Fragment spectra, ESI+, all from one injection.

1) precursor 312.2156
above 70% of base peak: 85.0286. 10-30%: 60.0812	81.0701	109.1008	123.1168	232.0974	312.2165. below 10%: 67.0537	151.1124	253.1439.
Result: [M+H]+ of CAR 10:2, C17H29NO4 (rule-based lipid annotation). Retention 5.2 min.
Peaks:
60.0812: C3H10N+
67.0537: C5H7+
81.0701: C6H9+
85.0286: C4H5O2+
109.1008: C8H13+
123.1168: C9H15+
151.1124: C10H15O+
253.1439: C14H21O4+
312.2165: precursor

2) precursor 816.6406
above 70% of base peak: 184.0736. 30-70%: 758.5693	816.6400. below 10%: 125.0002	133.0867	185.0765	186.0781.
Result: Lipid: PC 38:1 (C46H90NO8P, [M+H]+). Only the total of carbons and double bonds is known. Retention 4.5 min.
Peaks:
184.0736: C5H15NO4P+
758.5693: C42H81NO8P+
816.6400: precursor

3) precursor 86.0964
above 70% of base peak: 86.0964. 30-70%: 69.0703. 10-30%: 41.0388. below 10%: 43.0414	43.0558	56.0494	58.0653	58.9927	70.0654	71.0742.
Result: Likely formula C5H11N ([M+H]+, ion C5H12N+). Retention 5.2 min.
Candidates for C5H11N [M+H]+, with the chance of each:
Piperidine, C1CCNCC1: 22%
pentan-3-imine, CCC(=N)CC: 8%
2-ethyl-3-methylaziridine, CCC1NC1C: 6%
2-ethyl-2-methylaziridine, CCC1(C)CN1: 4%
1-ethylcyclopropan-1-amine, CCC1(N)CC1: 3%
none of these: 57%
Peaks:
41.0388: C3H5+
56.0494: C3H6N+
58.0653: C3H8N+
69.0703: C5H9+
86.0964: precursor

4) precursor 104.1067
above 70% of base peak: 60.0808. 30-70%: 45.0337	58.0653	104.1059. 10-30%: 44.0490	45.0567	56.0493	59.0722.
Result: [M]+ of Choline (C5H14NO); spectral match. C[N+](C)(C)CCO. Compound class: Organic nitrogen compounds / Organonitrogen compounds. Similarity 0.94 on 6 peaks. Retention 6.6 min.
Peaks:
44.0490: C2H6N+
45.0337: C2H5O+
56.0493: C3H6N+
58.0653: C3H8N+ dimethyliminium
60.0808: C3H10N+ protonated trimethylamine
104.1059: precursor

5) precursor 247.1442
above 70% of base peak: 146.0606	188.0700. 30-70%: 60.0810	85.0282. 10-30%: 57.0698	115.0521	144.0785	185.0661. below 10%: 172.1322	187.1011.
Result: [M+H]+ of C14H18N2O2. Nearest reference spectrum Hypaphorine, C[N+](C)(C)C(Cc1c[nH]c2ccccc12)C(=O)[O-]; the fit is partial, so an isomer is as likely. Class: Organic acids and derivatives > Carboxylic acids and derivatives. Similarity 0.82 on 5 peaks. Retention 6.7 min.
Peaks:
60.0810: C3H10N+
146.0606: C9H8NO+
188.0700: C11H10NO2+

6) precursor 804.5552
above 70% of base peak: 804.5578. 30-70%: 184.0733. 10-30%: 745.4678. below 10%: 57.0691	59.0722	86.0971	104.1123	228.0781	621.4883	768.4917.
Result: phosphatidylcholine; PC 38:7; C46H78NO8P; [M+H]+. Retention 4.5 min.
Peaks:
184.0733: C5H15NO4P+
228.0781: C10H15NO3P+
804.5578: precursor

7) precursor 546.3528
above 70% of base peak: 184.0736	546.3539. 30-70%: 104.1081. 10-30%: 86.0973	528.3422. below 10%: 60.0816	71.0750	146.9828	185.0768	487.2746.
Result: Composition C26H54NNaO7P+; not identified further. Likely class: Glycerophospholipids. This ion alone may not settle the call. Retention 4.7 min.
Peaks:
60.0816: C3H10N+
86.0973: C5H12N+
146.9828: C2H5NaO4P+
528.3422: C26H52NNaO6P+
546.3539: precursor

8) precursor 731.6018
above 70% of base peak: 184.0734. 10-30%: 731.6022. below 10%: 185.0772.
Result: Composition C41H84N2O6P+; not identified further. Likely class: Sphingolipids. Retention 4.5 min.
Peaks:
184.0734: C5H15NO4P+
731.6022: precursor

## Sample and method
Sample origin: Homo sapiens
Mass spectrometer: 6545 Q-TOF LC/MS
Sample: dose: 10 uL injection; gradient duration: 120 min
Title: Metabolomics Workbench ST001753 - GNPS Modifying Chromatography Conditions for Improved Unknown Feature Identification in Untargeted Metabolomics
